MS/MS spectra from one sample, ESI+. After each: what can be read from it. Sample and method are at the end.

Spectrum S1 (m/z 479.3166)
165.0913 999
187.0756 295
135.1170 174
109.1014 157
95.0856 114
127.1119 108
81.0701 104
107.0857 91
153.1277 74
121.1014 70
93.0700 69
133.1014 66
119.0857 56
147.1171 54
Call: Tentative composition C31H43O4+. This ion alone may not settle the call. RT 6.4 min.
Peaks: m/z 81.0701 C6H9+ | m/z 93.0700 C7H9+ | m/z 95.0856 C7H11+ | m/z 107.0857 C8H11+ | m/z 109.1014 C8H13+ | m/z 119.0857 C9H11+ | m/z 127.1119 C8H15O+ | m/z 133.1014 C10H13+ | m/z 135.1170 C10H15+ | m/z 147.1171 C11H15+ | m/z 153.1277 C10H17O+ | m/z 165.0913 C10H13O2+ | m/z 187.0756 C12H11O2+

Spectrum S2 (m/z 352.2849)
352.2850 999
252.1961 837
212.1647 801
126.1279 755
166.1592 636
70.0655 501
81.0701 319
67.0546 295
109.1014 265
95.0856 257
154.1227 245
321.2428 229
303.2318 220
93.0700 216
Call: The ion is C21H38NO3+. RT 7.3 min.
Peaks: m/z 67.0546 C5H7+ | m/z 70.0655 C4H8N+ | m/z 81.0701 C6H9+ | m/z 93.0700 C7H9+ | m/z 95.0856 C7H11+ | m/z 109.1014 C8H13+ | m/z 126.1279 C8H16N+ | m/z 154.1227 C9H16NO+ (loss of C12H22O2) | m/z 166.1592 C11H20N+ (loss of C10H18O3) | m/z 212.1647 C12H22NO2+ (loss of C9H16O) | m/z 252.1961 C15H26NO2+ (loss of C6H12O) | m/z 303.2318 C20H31O2+ (loss of CH7NO) | m/z 321.2428 C20H33O3+ (loss of CH5N) | m/z 352.2850 C21H38NO3+ precursor

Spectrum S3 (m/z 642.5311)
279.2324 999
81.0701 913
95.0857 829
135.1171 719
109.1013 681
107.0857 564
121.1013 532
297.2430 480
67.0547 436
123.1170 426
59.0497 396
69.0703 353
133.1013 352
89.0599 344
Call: Tentative composition C37H72NO7+. RT 6.9 min.
Peaks: m/z 59.0497 C3H7O+ | m/z 67.0547 C5H7+ | m/z 69.0703 C5H9+ | m/z 81.0701 C6H9+ | m/z 95.0857 C7H11+ | m/z 107.0857 C8H11+ | m/z 109.1013 C8H13+ | m/z 123.1170 C9H15+ | m/z 133.1013 C10H13+ | m/z 135.1171 C10H15+ | m/z 279.2324 C18H31O2+ | m/z 297.2430 C18H33O3+

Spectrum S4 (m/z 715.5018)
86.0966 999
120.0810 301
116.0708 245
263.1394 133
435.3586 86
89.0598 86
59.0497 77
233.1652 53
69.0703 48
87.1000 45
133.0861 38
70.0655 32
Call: Likely formula C40H66N4O7 ([M+H]+, ion C40H67N4O7+). RT 6.4 min.
Peaks: m/z 59.0497 C3H7O+ | m/z 69.0703 C5H9+ | m/z 86.0966 C5H12N+ | m/z 116.0708 C5H10NO2+ | m/z 120.0810 C8H10N+ | m/z 233.1652 C14H21N2O+ | m/z 263.1394 C14H19N2O3+ | m/z 435.3586 C26H47N2O3+

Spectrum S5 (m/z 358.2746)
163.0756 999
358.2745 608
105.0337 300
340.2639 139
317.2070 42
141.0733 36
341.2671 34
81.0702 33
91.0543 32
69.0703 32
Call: Best formula C23H35NO2 as [M+H]+; not identified further. RT 6.1 min.
Peaks: m/z 105.0337 C7H5O+ | m/z 163.0756 C10H11O2+ (loss of C13H25N) | m/z 340.2639 C23H34NO+ (loss of H2O) | m/z 358.2745 C23H36NO2+ precursor

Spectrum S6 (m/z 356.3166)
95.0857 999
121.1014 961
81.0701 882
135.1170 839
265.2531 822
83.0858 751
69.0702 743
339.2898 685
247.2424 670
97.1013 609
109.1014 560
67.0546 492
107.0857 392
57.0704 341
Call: The ion is C21H42NO3+. RT 6.4 min.
Peaks: m/z 57.0704 C4H9+ | m/z 67.0546 C5H7+ | m/z 69.0702 C5H9+ | m/z 81.0701 C6H9+ | m/z 83.0858 C6H11+ | m/z 95.0857 C7H11+ | m/z 97.1013 C7H13+ | m/z 107.0857 C8H11+ | m/z 109.1014 C8H13+ | m/z 135.1170 C10H15+ | m/z 247.2424 C18H31+ (loss of C3H11NO3) | m/z 265.2531 C18H33O+ (loss of C3H9NO2) | m/z 339.2898 C21H39O3+ (loss of NH3)

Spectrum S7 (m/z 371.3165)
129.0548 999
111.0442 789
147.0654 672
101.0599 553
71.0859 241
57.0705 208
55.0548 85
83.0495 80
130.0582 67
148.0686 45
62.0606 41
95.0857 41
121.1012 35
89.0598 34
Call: Level 2: Di(2-ethylhexyl) adipate | C22H42O4 | [M+H]+ | CCCCC(CC)COC(=O)CCCCC(=O)OCC(CC)CCCC. RT 7.4 min.
Peaks: m/z 55.0548 C4H7+ | m/z 57.0705 C4H9+ (piece *CCCC) | m/z 71.0859 C5H11+ | m/z 83.0495 C5H7O+ | m/z 101.0599 C5H9O2+ | m/z 111.0442 C6H7O2+ | m/z 129.0548 C6H9O3+ | m/z 147.0654 C6H11O4+

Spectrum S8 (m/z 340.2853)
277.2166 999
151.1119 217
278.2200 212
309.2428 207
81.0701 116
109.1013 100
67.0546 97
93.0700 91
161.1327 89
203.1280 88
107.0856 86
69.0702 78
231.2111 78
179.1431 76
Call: The ion is C20H38NO3+. RT 6.2 min.
Peaks: m/z 67.0546 C5H7+ | m/z 69.0702 C5H9+ | m/z 81.0701 C6H9+ | m/z 93.0700 C7H9+ | m/z 107.0856 C8H11+ | m/z 109.1013 C8H13+ | m/z 151.1119 C10H15O+ (loss of C10H23NO2) | m/z 161.1327 C12H17+ (loss of C8H21NO3) | m/z 179.1431 C12H19O+ (loss of C8H19NO2) | m/z 231.2111 C17H27+ (loss of C3H11NO3) | m/z 277.2166 C18H29O2+ (loss of C2H9NO) | m/z 309.2428 C19H33O3+ (loss of CH5N)

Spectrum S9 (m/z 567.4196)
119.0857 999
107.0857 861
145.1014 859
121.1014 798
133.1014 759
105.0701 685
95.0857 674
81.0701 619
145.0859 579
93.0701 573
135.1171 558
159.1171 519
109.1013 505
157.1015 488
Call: The ion is C40H55O2+. RT 6.8 min.
Peaks: m/z 81.0701 C6H9+ | m/z 93.0701 C7H9+ | m/z 95.0857 C7H11+ | m/z 105.0701 C8H9+ | m/z 107.0857 C8H11+ | m/z 109.1013 C8H13+ | m/z 119.0857 C9H11+ | m/z 133.1014 C10H13+ | m/z 135.1171 C10H15+ | m/z 145.1014 C11H13+ | m/z 157.1015 C12H13+ | m/z 159.1171 C12H15+

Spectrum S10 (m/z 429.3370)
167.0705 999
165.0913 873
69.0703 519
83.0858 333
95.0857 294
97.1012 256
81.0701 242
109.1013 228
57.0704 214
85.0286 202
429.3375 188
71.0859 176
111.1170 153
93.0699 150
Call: The ion is C28H45O3+. RT 6.1 min.
Peaks: m/z 57.0704 C4H9+ | m/z 69.0703 C5H9+ | m/z 71.0859 C5H11+ | m/z 81.0701 C6H9+ | m/z 83.0858 C6H11+ | m/z 85.0286 C4H5O2+ | m/z 93.0699 C7H9+ | m/z 95.0857 C7H11+ | m/z 97.1012 C7H13+ | m/z 109.1013 C8H13+ | m/z 111.1170 C8H15+ | m/z 165.0913 C10H13O2+ | m/z 167.0705 C9H11O3+ | m/z 429.3375 C28H45O3+ precursor

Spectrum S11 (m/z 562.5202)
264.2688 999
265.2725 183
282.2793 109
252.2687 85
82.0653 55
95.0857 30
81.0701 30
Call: [M+H]+ of Cer 18:1;O2/18:2, C36H67NO3 (rule-based lipid annotation). RT 7.0 min.
Peaks: m/z 82.0653 C5H8N+ | m/z 252.2687 C17H34N+ | m/z 264.2688 C18H34N+ | m/z 282.2793 C18H36NO+

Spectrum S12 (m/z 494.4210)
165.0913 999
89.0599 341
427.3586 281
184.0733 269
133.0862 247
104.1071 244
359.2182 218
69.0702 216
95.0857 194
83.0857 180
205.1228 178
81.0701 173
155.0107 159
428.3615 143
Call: The ion is C30H56NO4+. RT 6.7 min.
Peaks: m/z 69.0702 C5H9+ | m/z 81.0701 C6H9+ | m/z 83.0857 C6H11+ | m/z 95.0857 C7H11+ | m/z 165.0913 C10H13O2+ | m/z 184.0733 C9H12O4+• | m/z 205.1228 C13H17O2+ | m/z 427.3586 C29H47O2+ (loss of CH9NO2)

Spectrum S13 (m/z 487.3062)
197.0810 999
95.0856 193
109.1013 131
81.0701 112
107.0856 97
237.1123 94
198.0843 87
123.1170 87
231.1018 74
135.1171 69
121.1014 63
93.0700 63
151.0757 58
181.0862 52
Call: The ion is C29H43O6+. Likely class: Prenol lipids. RT 6.4 min.
Peaks: m/z 81.0701 C6H9+ | m/z 93.0700 C7H9+ | m/z 95.0856 C7H11+ | m/z 107.0856 C8H11+ | m/z 109.1013 C8H13+ | m/z 123.1170 C9H15+ | m/z 135.1171 C10H15+ | m/z 151.0757 C9H11O2+ | m/z 181.0862 C10H13O3+ | m/z 197.0810 C10H13O4+ | m/z 231.1018 C14H15O3+ | m/z 237.1123 C13H17O4+

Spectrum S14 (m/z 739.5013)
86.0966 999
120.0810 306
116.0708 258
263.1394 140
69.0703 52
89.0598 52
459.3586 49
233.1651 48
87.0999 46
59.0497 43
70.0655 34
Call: Likely formula C42H66N4O7 ([M+H]+, ion C42H67N4O7+). RT 6.2 min.
Peaks: m/z 59.0497 C3H7O+ | m/z 69.0703 C5H9+ | m/z 86.0966 C5H12N+ | m/z 116.0708 C5H10NO2+ | m/z 120.0810 C8H10N+ | m/z 233.1651 C14H21N2O+ | m/z 263.1394 C14H19N2O3+ | m/z 459.3586 C28H47N2O3+
Chance of each structure for C42H66N4O7 [M+H]+: CCCCCC=CCC=CCCCCCCCC(=O)NC(C(=O)NC(C(=O)NC(Cc1ccccc1)C(=O)N1CCCC1C(=O)O)C(C)CC)C(C)O (in silico), p=0.18 | something else, p=0.82

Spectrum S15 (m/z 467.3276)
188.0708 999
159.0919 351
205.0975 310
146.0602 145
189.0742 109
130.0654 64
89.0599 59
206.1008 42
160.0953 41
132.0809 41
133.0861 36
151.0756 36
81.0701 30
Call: The ion is C29H43N2O3+. Likely class: Carboxylic acids and derivatives. RT 6.3 min.
Peaks: m/z 130.0654 C9H8N+ | m/z 132.0809 C9H10N+ | m/z 146.0602 C9H8NO+ | m/z 159.0919 C10H11N2+ | m/z 188.0708 C11H10NO2+ | m/z 205.0975 C11H13N2O2+

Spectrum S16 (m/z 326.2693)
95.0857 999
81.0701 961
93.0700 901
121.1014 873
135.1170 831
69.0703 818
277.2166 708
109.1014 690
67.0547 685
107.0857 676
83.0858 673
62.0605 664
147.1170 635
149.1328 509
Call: The ion is C19H36NO3+. RT 6.3 min.
Peaks: m/z 67.0547 C5H7+ | m/z 69.0703 C5H9+ | m/z 81.0701 C6H9+ | m/z 83.0858 C6H11+ | m/z 93.0700 C7H9+ | m/z 95.0857 C7H11+ | m/z 107.0857 C8H11+ | m/z 109.1014 C8H13+ | m/z 135.1170 C10H15+ (loss of C9H21NO3) | m/z 147.1170 C11H15+ (loss of C8H21NO3) | m/z 149.1328 C11H17+ (loss of C8H19NO3) | m/z 277.2166 C18H29O2+ (loss of CH7NO)

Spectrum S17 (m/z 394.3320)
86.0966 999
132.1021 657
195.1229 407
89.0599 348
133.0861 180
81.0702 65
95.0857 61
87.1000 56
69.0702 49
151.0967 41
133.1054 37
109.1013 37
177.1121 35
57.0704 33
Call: Likely formula C24H43NO3 ([M+H]+, ion C24H44NO3+). Likely class: Carboxylic acids and derivatives. RT 6.5 min.
Peaks: m/z 69.0702 C5H9+ | m/z 81.0702 C6H9+ | m/z 86.0966 C5H12N+ | m/z 95.0857 C7H11+ | m/z 132.1021 C6H14NO2+

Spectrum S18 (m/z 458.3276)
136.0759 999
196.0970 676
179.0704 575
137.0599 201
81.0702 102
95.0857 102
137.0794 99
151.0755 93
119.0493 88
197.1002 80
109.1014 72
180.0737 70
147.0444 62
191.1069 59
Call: Level 3: related to FA 18:2 amide of tyrosine, with +CH2 (+14.0157 Da). Ion C28H44NO4+, neutral C28H43NO4. Reads as one more CH2 (methylated form or homolog). The link is tentative. RT 6.3 min.
Peaks: m/z 81.0702 C6H9+ | m/z 95.0857 C7H11+ | m/z 109.1014 C8H13+ | m/z 119.0493 C8H7O+ | m/z 136.0759 C8H10NO+ | m/z 137.0599 C8H9O2+ | m/z 147.0444 C9H7O2+ | m/z 179.0704 C10H11O3+ | m/z 196.0970 C10H14NO3+

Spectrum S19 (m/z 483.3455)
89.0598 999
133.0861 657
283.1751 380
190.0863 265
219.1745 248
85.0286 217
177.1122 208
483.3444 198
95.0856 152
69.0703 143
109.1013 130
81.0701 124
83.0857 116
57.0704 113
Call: The ion is C29H48NaO4+. This ion alone may not settle the call. RT 6.9 min.
Peaks: m/z 57.0704 C4H9+ | m/z 69.0703 C5H9+ | m/z 81.0701 C6H9+ | m/z 83.0857 C6H11+ | m/z 85.0286 C4H5O2+ | m/z 95.0856 C7H11+ | m/z 109.1013 C8H13+ | m/z 219.1745 C15H23O+ | m/z 483.3444 C29H48NaO4+ precursor

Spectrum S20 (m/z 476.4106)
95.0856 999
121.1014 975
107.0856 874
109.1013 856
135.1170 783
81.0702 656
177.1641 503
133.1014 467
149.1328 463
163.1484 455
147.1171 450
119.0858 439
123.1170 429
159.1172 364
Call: Likely formula C30H50O3 ([M+NH4]+, ion C30H54NO3+). RT 6.6 min.
Peaks: m/z 81.0702 C6H9+ | m/z 95.0856 C7H11+ | m/z 107.0856 C8H11+ | m/z 109.1013 C8H13+ | m/z 119.0858 C9H11+ | m/z 123.1170 C9H15+ | m/z 133.1014 C10H13+ | m/z 135.1170 C10H15+ | m/z 147.1171 C11H15+ | m/z 149.1328 C11H17+ | m/z 159.1172 C12H15+ | m/z 163.1484 C12H19+ | m/z 177.1641 C13H21+

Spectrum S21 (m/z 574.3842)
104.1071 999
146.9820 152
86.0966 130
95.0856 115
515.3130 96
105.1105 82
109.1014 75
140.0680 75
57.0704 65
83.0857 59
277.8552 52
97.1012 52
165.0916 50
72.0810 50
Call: C28H58NO7P, [M+Na]+: LPC 20:0 or an isomer (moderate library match). RT 6.2 min.
Peaks: m/z 57.0704 C4H9+ | m/z 83.0857 C6H11+ | m/z 86.0966 C5H12N+ | m/z 95.0856 C7H11+ | m/z 104.1071 C5H14NO+ | m/z 109.1014 C8H13+ | m/z 146.9820 C2H5NaO4P+ | m/z 515.3130 C25H49NaO7P+ (loss of C3H9N)

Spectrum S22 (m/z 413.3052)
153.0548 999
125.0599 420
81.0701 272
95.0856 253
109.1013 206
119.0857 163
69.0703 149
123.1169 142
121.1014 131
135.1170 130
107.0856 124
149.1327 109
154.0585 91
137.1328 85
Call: The ion is C27H41O3+. RT 7.3 min.
Peaks: m/z 69.0703 C5H9+ | m/z 81.0701 C6H9+ | m/z 95.0856 C7H11+ | m/z 107.0856 C8H11+ | m/z 109.1013 C8H13+ | m/z 119.0857 C9H11+ | m/z 123.1169 C9H15+ | m/z 125.0599 C7H9O2+ | m/z 135.1170 C10H15+ | m/z 137.1328 C10H17+ | m/z 149.1327 C11H17+ | m/z 153.0548 C8H9O3+

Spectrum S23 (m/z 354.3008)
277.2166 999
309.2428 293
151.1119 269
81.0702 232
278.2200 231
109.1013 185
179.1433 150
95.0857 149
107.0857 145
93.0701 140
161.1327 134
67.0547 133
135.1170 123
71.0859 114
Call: The ion is C21H40NO3+. RT 6.2 min.
Peaks: m/z 67.0547 C5H7+ | m/z 71.0859 C5H11+ | m/z 81.0702 C6H9+ | m/z 93.0701 C7H9+ | m/z 95.0857 C7H11+ | m/z 107.0857 C8H11+ | m/z 109.1013 C8H13+ | m/z 135.1170 C10H15+ | m/z 151.1119 C10H15O+ | m/z 161.1327 C12H17+ (loss of C9H23NO3) | m/z 179.1433 C12H19O+ (loss of C9H21NO2) | m/z 277.2166 C18H29O2+ (loss of C3H11NO) | m/z 309.2428 C19H33O3+ (loss of C2H7N)

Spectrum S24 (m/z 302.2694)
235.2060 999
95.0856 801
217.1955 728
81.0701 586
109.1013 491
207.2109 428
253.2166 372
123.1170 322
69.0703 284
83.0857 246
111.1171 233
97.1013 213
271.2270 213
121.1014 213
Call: Likely formula C17H32O3 ([M+NH4]+, ion C17H36NO3+). RT 6.3 min.
Peaks: m/z 69.0703 C5H9+ | m/z 81.0701 C6H9+ | m/z 83.0857 C6H11+ | m/z 95.0856 C7H11+ | m/z 97.1013 C7H13+ | m/z 109.1013 C8H13+ (loss of C9H23NO3) | m/z 111.1171 C8H15+ (loss of C9H21NO3) | m/z 123.1170 C9H15+ (loss of C8H21NO3) | m/z 207.2109 C15H27+ (loss of C2H9NO3) | m/z 217.1955 C16H25+ (loss of CH11NO3) | m/z 235.2060 C16H27O+ (loss of CH9NO2) | m/z 253.2166 C16H29O2+ (loss of CH7NO) | m/z 271.2270 C16H31O3+ (loss of CH5N)

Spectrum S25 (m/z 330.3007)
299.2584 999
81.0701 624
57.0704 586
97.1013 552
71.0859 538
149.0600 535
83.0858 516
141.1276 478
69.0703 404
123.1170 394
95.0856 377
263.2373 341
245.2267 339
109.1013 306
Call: The ion is C19H40NO3+. RT 6.7 min.
Peaks: m/z 57.0704 C4H9+ | m/z 69.0703 C5H9+ | m/z 71.0859 C5H11+ | m/z 81.0701 C6H9+ | m/z 83.0858 C6H11+ | m/z 95.0856 C7H11+ | m/z 97.1013 C7H13+ | m/z 109.1013 C8H13+ | m/z 123.1170 C9H15+ | m/z 141.1276 C9H17O+ (loss of C10H23NO2) | m/z 245.2267 C18H29+ (loss of CH11NO3) | m/z 263.2373 C18H31O+ (loss of CH9NO2) | m/z 299.2584 C18H35O3+ (loss of CH5N)

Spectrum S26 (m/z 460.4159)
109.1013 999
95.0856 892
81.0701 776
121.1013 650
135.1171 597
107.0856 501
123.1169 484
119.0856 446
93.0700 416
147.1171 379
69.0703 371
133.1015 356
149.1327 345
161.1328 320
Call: Likely formula C30H50O2 ([M+NH4]+, ion C30H54NO2+). RT 7.3 min.
Peaks: m/z 69.0703 C5H9+ | m/z 81.0701 C6H9+ | m/z 93.0700 C7H9+ | m/z 95.0856 C7H11+ | m/z 107.0856 C8H11+ | m/z 109.1013 C8H13+ | m/z 119.0856 C9H11+ | m/z 123.1169 C9H15+ | m/z 133.1015 C10H13+ | m/z 135.1171 C10H15+ | m/z 147.1171 C11H15+ | m/z 149.1327 C11H17+ | m/z 161.1328 C12H17+
Chance of each structure for C30H50O2 [M+NH4]+: diepoxysqualene, CC(=CCCC=C(C)CCC=C(C)CCC1OC1(C)C)CCC=C(C)CCC1OC1(C)C, p=0.20 | CC(=CCCC=C(C)CCC1OC1(C)C)CCC=C(C)CCC=C(C)CCC1OC1(C)C, p=0.03 | something else, p=0.77

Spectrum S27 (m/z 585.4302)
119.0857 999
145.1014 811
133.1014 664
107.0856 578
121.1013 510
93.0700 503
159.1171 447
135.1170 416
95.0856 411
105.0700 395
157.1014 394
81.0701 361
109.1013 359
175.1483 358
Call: [M+H]+ of Antheraxanthin (C40H56O3); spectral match. CC(C=CC=C(C)C=CC1=C(C)CC(O)CC1(C)C)=CC=CC=C(C)C=CC=C(C)C=CC12OC1(C)CC(O)CC2(C)C. RT 7.1 min.
Peaks: m/z 93.0700 C7H9+ | m/z 95.0856 C7H11+ | m/z 105.0700 C8H9+ | m/z 107.0856 C8H11+ | m/z 109.1013 C8H13+ | m/z 119.0857 C9H11+ | m/z 133.1014 C10H13+ | m/z 135.1170 C10H15+ | m/z 145.1014 C11H13+ | m/z 157.1014 C12H13+ | m/z 159.1171 C12H15+ | m/z 175.1483 C13H19+

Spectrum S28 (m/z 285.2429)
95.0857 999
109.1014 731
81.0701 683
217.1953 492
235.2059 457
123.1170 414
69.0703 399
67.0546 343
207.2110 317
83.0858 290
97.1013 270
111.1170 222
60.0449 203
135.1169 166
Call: The ion is C17H33O3+. RT 6.3 min.
Peaks: m/z 67.0546 C5H7+ | m/z 69.0703 C5H9+ | m/z 81.0701 C6H9+ | m/z 83.0858 C6H11+ | m/z 95.0857 C7H11+ (loss of C10H22O3) | m/z 97.1013 C7H13+ (loss of C10H20O3) | m/z 109.1014 C8H13+ (loss of C9H20O3) | m/z 111.1170 C8H15+ (loss of C9H18O3) | m/z 123.1170 C9H15+ (loss of C8H18O3) | m/z 135.1169 C10H15+ (loss of C7H18O3) | m/z 207.2110 C15H27+ (loss of C2H6O3) | m/z 217.1953 C16H25+ (loss of CH8O3) | m/z 235.2059 C16H27O+ (loss of CH6O2)

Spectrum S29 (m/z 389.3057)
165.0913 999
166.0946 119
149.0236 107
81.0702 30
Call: The ion is C25H41O3+. RT 6.6 min.
Peaks: m/z 149.0236 C8H5O3+ | m/z 165.0913 C10H13O2+

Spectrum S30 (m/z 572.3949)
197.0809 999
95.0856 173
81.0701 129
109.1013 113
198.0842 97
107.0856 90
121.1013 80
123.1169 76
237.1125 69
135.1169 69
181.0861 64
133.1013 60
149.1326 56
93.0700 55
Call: Tentative composition C34H54NO6+. RT 7.1 min.
Peaks: m/z 81.0701 C6H9+ | m/z 93.0700 C7H9+ | m/z 95.0856 C7H11+ | m/z 107.0856 C8H11+ | m/z 109.1013 C8H13+ | m/z 123.1169 C9H15+ | m/z 133.1013 C10H13+ | m/z 135.1169 C10H15+ | m/z 149.1326 C11H17+ | m/z 181.0861 C10H13O3+ | m/z 197.0809 C10H13O4+ | m/z 237.1125 C13H17O4+

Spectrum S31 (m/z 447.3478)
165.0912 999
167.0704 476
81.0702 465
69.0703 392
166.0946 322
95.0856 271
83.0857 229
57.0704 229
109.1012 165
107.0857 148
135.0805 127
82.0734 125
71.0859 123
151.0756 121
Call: The ion is C28H47O4+. RT 6.9 min.
Peaks: m/z 57.0704 C4H9+ | m/z 69.0703 C5H9+ | m/z 71.0859 C5H11+ | m/z 81.0702 C6H9+ | m/z 83.0857 C6H11+ | m/z 95.0856 C7H11+ | m/z 107.0857 C8H11+ | m/z 109.1012 C8H13+ | m/z 135.0805 C9H11O+ | m/z 151.0756 C9H11O2+ | m/z 165.0912 C10H13O2+ | m/z 167.0704 C9H11O3+

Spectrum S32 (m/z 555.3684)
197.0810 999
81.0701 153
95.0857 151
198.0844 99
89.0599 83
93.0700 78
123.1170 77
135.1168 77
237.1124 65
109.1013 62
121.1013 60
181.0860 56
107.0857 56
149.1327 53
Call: The ion is C34H51O6+. RT 7.1 min.
Peaks: m/z 81.0701 C6H9+ | m/z 93.0700 C7H9+ | m/z 95.0857 C7H11+ | m/z 107.0857 C8H11+ | m/z 109.1013 C8H13+ | m/z 123.1170 C9H15+ | m/z 135.1168 C10H15+ | m/z 149.1327 C11H17+ | m/z 181.0860 C10H13O3+ | m/z 197.0810 C10H13O4+ | m/z 237.1124 C13H17O4+

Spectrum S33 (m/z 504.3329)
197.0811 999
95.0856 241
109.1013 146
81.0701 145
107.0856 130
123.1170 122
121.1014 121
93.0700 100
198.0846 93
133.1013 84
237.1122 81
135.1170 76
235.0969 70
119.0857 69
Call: The ion is C29H46NO6+. RT 6.4 min.
Peaks: m/z 81.0701 C6H9+ | m/z 93.0700 C7H9+ | m/z 95.0856 C7H11+ | m/z 107.0856 C8H11+ | m/z 109.1013 C8H13+ | m/z 119.0857 C9H11+ | m/z 123.1170 C9H15+ | m/z 133.1013 C10H13+ | m/z 135.1170 C10H15+ | m/z 197.0811 C10H13O4+ | m/z 235.0969 C13H15O4+ | m/z 237.1122 C13H17O4+

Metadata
Sample origin: Mus musculus
Mass spectrometer: Q Exactive
Study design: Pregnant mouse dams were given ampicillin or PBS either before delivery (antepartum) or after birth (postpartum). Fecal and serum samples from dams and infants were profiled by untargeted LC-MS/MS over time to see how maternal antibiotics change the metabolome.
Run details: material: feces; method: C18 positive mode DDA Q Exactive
Data set: Maternal Infant Mouse Antibiotics
Accession: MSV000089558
